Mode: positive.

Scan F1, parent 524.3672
86.097|8 "C5H12N+";104.107|75 "C5H14NO+";184.074|100 "C5H15NO4P+";506.363|7 "C26H53NO6P+";524.373|9 "C26H55NO7P+ precursor"
ID: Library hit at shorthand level: LPC 18:0 | C26H54NO7P | [M+H]+. tR 4.3 min. Collision energy 27.5.

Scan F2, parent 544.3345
86.097|15 "C5H12N+";91.954|18;104.107|100 "C5H14NO+";146.982|17 "C2H5NaO4P+";184.074|97;258.048|8;362.417|7;403.201|8;485.265|49 "C23H43NaO7P+"
ID: The ion is C26H52NNaO7P+. Another ion of the same compound would help confirm this. tR 4.3 min. Collision energy 27.5.

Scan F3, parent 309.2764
55.055|3 "C4H7+";69.071|8 "C5H9+";81.070|4 "C6H9+";83.086|7 "C6H11+";91.953|5;93.070|4 "C7H9+";95.086|4 "C7H11+";95.856|3;97.102|5 "C7H13+";109.102|3 "C8H13+";123.969|3;168.177|3;267.221|4;309.280|100 "C20H37O2+ precursor"
ID: The ion is C20H37O2+. tR 4.4 min. Collision energy 27.5.
Candidates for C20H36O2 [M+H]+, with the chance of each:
- 0.12 1-oxacyclohenicos-11-en-2-one, O=C1CCCCCCCCC=CCCCCCCCCCO1
- 0.88 none of these

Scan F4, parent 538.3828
86.097|7;104.107|77 "C5H14NO+";184.074|100 "C5H15NO4P+";520.378|8 "C27H55NO6P+";538.389|10 "C27H57NO7P+ precursor"
ID: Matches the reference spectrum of LPC 19:0: C27H56NO7P, ion [M+H]+. tR 4.4 min. Collision energy 27.5.

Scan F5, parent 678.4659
184.074|100 "C5H15NO4P+"
ID: The ion is C35H69NO9P+. tR 4.5 min. Collision energy 27.5.

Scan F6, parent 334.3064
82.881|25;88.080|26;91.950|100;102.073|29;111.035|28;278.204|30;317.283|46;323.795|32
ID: Not annotated. tR 4.5 min. Collision energy 27.5.

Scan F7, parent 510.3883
86.097|6 "C5H12N+";104.107|100 "C5H14NO+";184.074|13 "C5H15NO4P+";510.394|13 "C26H57NO6P+ precursor"
ID: C26H56NO6P, seen as [M+H]+: LPC O-18:0. tR 4.5 min. Collision energy 27.5.

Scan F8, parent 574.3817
86.097|25 "C5H12N+";104.107|100 "C5H14NO+";146.982|67 "C2H5NaO4P+";369.337|28 "C23H45O3+";515.312|99 "C25H49NaO7P+";574.388|9 "C28H58NNaO7P+ precursor"
ID: Ion C28H58NNaO7P+, likely [M+Na]+ of C28H58NO7P; structure open. tR 4.7 min. Collision energy 27.5.

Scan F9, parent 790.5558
89.060|7;91.953|4;133.086|4;184.074|100 "C5H15NO4P+"
ID: Ion C42H81NO10P+, likely [M+H]+ of C42H80NO10P; structure open. Likely class: Glycerophospholipids. tR 4.7 min. Collision energy 27.5.

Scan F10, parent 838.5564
87.044|8 "C4H7O2+";89.060|30;91.949|7;95.050|4 "C6H7O+";133.086|14;184.074|100 "C5H15NO4P+";309.279|15 "C20H37O2+";786.772|4
ID: The ion is C46H81NO10P+. tR 4.8 min. Collision energy 27.5.

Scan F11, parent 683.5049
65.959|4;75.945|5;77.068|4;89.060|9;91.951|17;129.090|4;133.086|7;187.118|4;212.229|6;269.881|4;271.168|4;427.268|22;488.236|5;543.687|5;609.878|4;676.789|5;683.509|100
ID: No confident match or formula. tR 4.8 min. Collision energy 27.5.

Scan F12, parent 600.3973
86.097|17 "C5H12N+";91.952|7;104.107|100 "C5H14NO+";146.982|19 "C2H5NaO4P+";395.354|5;541.328|76 "C27H51NaO7P+";600.400|6 "C30H60NNaO7P+ precursor"
ID: Ion C30H60NNaO7P+, likely [M+Na]+ of C30H60NO7P; structure open. tR 4.9 min. Collision energy 27.5.

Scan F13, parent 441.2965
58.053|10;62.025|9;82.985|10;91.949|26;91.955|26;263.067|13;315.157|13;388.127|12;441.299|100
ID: Not annotated. tR 5.6 min. Collision energy 27.5.

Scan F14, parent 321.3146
55.055|11 "C4H7+";57.070|23 "C4H9+";67.055|13 "C5H7+";69.070|41 "C5H9+";71.086|17 "C5H11+";81.070|29 "C6H9+";83.086|38 "C6H11+";85.102|11 "C6H13+";91.951|22;95.086|42 "C7H11+";97.101|45 "C7H13+";107.086|6 "C8H11+";109.102|28 "C8H13+";111.081|6 "C7H11O+";111.117|22 "C8H15+";114.881|5;121.102|15 "C9H13+";123.117|20 "C9H15+";125.133|10 "C9H17+";135.117|17 "C10H15+";149.133|12 "C11H17+";228.833|6;303.305|37 "C22H39+";321.316|100 "C22H41O+ precursor"
ID: The ion is C22H41O+. tR 6.0 min. Collision energy 27.5.

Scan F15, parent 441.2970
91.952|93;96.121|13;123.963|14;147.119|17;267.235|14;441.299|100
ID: No annotation. tR 6.0 min. Collision energy 27.5.

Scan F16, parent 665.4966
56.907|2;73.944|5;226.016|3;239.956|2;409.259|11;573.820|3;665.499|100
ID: Not annotated. tR 6.0 min. Collision energy 27.5.

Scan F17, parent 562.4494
91.952|79;104.854|28;120.120|28;124.007|61 "C2H6NO3S+";129.957|29;300.913|33;320.226|78 "C16H34NO3S+";334.241|100 "C17H36NO3S+";338.236|68 "C16H36NO4S+";352.250|35 "C17H38NO4S+"
ID: Ion C31H64NO5S+, likely [M+H]+ of C31H63NO5S; structure open. Likely class: Fatty Acyls. tR 6.1 min. Collision energy 27.5.
Candidates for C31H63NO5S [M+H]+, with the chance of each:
- 0.25 3-hydroxy-2-(tetradecanoylamino)heptadecane-1-sulfonic acid, CCCCCCCCCCCCCCC(O)C(CS(=O)(=O)O)NC(=O)CCCCCCCCCCCCC
- 0.16 3-hydroxy-2-(pentadecanoylamino)hexadecane-1-sulfonic acid, CCCCCCCCCCCCCCC(=O)NC(CS(=O)(=O)O)C(O)CCCCCCCCCCCCC
- 0.59 none of these

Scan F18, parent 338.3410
57.070|45 "C4H9+";69.070|27 "C5H9+";71.086|33 "C5H11+";81.070|20 "C6H9+";83.086|67 "C6H11+";91.948|41;91.954|43;95.086|26 "C7H11+";97.101|50 "C7H13+";111.118|38 "C8H15+";123.117|21 "C9H15+";128.107|22 "C7H14NO+";135.117|22 "C10H15+";149.133|22 "C11H17+";172.037|20;270.122|21;300.277|21;303.306|23 "C22H39+";319.999|18;321.316|33 "C22H41O+";338.342|100 "C22H44NO+ precursor"
ID: Ion C22H44NO+, likely [M+H]+ of C22H43NO; structure open. tR 6.2 min. Collision energy 27.5.

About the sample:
Source: Mus musculus
Instrument: Thermo Q Exactive Orbitrap
Medium: control diet
Treatment: vehicle
Material: blood plasma
Sample: sample source: Plasma; diet: ctrl; chromatography: Reversed phase; Thermo Acclaim C30 (150 x 2.1mm,3um)
Dataset: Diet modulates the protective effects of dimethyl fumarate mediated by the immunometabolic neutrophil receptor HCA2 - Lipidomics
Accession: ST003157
